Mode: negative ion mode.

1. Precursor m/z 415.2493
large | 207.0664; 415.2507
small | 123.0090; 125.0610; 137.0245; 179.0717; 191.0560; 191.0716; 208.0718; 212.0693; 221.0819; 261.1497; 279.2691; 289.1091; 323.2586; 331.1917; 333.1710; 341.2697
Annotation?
Likely formula C25H36O5 ([M-H]-, ion C25H35O5-). Confidence 0.98. Collision energy 27.5.
Assigned peaks: 125.0610 C7H9O2- | 179.0717 C10H11O3- | 191.0716 C11H11O3- | 207.0664 C11H11O4- | 221.0819 C12H13O4- | 261.1497 C16H21O3- | 289.1091 C16H17O5- | 415.2507 C25H35O5- (precursor)
Chance of each structure for C25H36O5 [M-H]-: 5% CC(C)=CCC1(O)C(=O)C(CC=C(C)C)(CC=C(C)C)C(=O)C(C(=O)C(C)C)=C1O | 4% Colupox b, CC(C)=CCC12CC(C(C)C)OC1=C(CC1OC1(C)C)C(O)=C(C(=O)C(C)C)C2=O | 4% CC(C)=CCC12CC3C(CC(C(C)(C)O)C3(C)C)(C1=O)C(O)=C(C(=O)C(C)C)C2=O | 87% not listed

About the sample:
Species named by the depositors: Hypericum longistylum
Instrument: Q Exactive
Study: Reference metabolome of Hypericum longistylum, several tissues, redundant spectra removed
